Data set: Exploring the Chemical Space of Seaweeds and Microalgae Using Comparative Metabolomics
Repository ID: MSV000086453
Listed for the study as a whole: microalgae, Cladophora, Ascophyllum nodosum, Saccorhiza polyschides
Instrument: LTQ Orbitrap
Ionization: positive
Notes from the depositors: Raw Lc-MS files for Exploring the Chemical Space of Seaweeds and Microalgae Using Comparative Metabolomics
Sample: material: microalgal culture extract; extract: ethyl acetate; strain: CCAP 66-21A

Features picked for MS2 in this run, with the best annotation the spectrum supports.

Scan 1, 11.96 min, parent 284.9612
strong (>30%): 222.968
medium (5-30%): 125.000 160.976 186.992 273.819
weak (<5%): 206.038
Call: [M+H]+, C6H12Cl3O4P, O=P(OCCCl)(OCCCl)OCCCl, Tris(2-chloroethyl) phosphate [level 2]. Compound class: Organic acids and derivatives / Organic phosphoric acids and derivatives.

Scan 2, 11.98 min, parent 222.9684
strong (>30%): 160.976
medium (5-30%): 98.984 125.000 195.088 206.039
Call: Ion formula C4H10Cl2O4P+; adduct and structure open. Possibly formed in the source.

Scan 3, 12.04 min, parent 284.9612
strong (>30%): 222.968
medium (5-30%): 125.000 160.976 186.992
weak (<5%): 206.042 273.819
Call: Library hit: Tris(2-chloroethyl) phosphate; C6H12Cl3O4P; [M+H]+; O=P(OCCCl)(OCCCl)OCCCl. Class: Organic acids and derivatives / Organic phosphoric acids and derivatives.

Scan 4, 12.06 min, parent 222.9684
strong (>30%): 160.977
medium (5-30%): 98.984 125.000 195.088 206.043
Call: Ion formula C4H10Cl2O4P+; adduct and structure open. Possibly formed in the source.

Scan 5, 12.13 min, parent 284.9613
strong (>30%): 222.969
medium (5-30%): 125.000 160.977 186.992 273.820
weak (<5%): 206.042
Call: Level 2: Tris(2-chloroethyl) phosphate | C6H12Cl3O4P | [M+H]+ | O=P(OCCCl)(OCCCl)OCCCl

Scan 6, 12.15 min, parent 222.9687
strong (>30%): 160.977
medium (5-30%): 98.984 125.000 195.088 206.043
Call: Ion formula C4H10Cl2O4P+; adduct and structure open. Possibly formed in the source.

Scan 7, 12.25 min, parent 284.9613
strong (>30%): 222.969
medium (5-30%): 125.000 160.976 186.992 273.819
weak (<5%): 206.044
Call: Neutral formula C6H12Cl3O4P ([M+H]+); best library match Tris(2-chloroethyl) phosphate, SMILES O=P(OCCCl)(OCCCl)OCCCl.

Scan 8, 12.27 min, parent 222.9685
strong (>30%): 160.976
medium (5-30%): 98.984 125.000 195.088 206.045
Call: Ion formula C4H10Cl2O4P+; adduct and structure open. Possibly formed in the source.

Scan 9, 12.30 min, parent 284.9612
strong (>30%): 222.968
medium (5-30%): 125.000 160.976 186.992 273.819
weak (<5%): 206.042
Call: Neutral formula C6H12Cl3O4P ([M+H]+); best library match Tris(2-chloroethyl) phosphate, SMILES O=P(OCCCl)(OCCCl)OCCCl. Isomers are not excluded. Class: Organic acids and derivatives > Organic phosphoric acids and derivatives.

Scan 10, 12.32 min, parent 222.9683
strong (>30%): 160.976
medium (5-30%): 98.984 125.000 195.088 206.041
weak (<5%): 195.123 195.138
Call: Ion formula C4H10Cl2O4P+; adduct and structure open. Possibly formed in the source.

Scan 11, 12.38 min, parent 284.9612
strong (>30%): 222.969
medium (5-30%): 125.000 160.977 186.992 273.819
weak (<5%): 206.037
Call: Level 2: Tris(2-chloroethyl) phosphate | C6H12Cl3O4P | [M+H]+ | O=P(OCCCl)(OCCCl)OCCCl

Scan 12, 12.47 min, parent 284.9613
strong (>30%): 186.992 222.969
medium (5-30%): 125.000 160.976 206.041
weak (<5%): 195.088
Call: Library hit: Tris(2-chloroethyl) phosphate; C6H12Cl3O4P; [M+H]+; O=P(OCCCl)(OCCCl)OCCCl. (Organic phosphoric acids and derivatives)

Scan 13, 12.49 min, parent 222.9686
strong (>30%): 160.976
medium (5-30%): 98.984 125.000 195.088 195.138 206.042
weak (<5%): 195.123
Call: Ion formula C4H10Cl2O4P+; adduct and structure open. Possibly formed in the source.

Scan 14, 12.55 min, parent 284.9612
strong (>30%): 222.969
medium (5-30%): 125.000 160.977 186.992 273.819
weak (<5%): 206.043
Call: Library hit: Tris(2-chloroethyl) phosphate; C6H12Cl3O4P; [M+H]+; O=P(OCCCl)(OCCCl)OCCCl. Belongs to Organic acids and derivatives > Organic phosphoric acids and derivatives.

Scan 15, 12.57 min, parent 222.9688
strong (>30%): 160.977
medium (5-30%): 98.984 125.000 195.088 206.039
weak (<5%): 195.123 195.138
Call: Ion formula C4H10Cl2O4P+; adduct and structure open. Possibly formed in the source.

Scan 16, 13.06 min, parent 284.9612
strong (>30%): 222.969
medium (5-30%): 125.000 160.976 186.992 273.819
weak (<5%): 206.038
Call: Tris(2-chloroethyl) phosphate, C6H12Cl3O4P, [M+H]+, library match (level 2). SMILES O=P(OCCCl)(OCCCl)OCCCl Isomers are not excluded. Belongs to Organic acids and derivatives / Organic phosphoric acids and derivatives.

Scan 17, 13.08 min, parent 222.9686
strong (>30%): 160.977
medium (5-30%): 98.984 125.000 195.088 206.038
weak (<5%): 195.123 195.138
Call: Ion formula C4H10Cl2O4P+; adduct and structure open. Possibly formed in the source.

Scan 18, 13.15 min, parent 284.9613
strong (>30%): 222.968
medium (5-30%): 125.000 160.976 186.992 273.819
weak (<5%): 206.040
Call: C6H12Cl3O4P, seen as [M+H]+. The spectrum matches Tris(2-chloroethyl) phosphate, O=P(OCCCl)(OCCCl)OCCCl (MSI level 2).

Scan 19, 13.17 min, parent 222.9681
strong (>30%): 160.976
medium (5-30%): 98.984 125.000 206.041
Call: Ion formula C4H10Cl2O4P+; adduct and structure open. Possibly formed in the source.

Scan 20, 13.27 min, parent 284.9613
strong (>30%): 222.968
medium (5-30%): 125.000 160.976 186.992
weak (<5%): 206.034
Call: Level 2: Tris(2-chloroethyl) phosphate | C6H12Cl3O4P | [M+H]+ | O=P(OCCCl)(OCCCl)OCCCl

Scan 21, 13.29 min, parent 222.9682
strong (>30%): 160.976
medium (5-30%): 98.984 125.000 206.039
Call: Ion formula C4H10Cl2O4P+; adduct and structure open. Possibly formed in the source.

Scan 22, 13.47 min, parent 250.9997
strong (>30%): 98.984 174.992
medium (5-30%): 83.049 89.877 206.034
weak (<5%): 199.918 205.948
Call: Ion formula C6H14Cl2O4P+; adduct and structure open. Possibly formed in the source.
Fragment ions: 83.049 C5H7O+

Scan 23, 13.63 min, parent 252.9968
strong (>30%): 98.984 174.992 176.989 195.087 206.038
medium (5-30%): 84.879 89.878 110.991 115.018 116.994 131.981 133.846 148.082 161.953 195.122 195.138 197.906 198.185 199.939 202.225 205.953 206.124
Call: No confident match or formula.

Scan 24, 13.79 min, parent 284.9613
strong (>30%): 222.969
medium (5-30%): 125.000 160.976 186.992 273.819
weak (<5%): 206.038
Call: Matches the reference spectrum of Tris(2-chloroethyl) phosphate. Formula C6H12Cl3O4P, ion [M+H]+, structure O=P(OCCCl)(OCCCl)OCCCl.

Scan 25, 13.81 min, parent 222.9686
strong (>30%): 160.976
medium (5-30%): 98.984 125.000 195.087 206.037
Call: Ion formula C4H10Cl2O4P+; adduct and structure open. Possibly formed in the source.
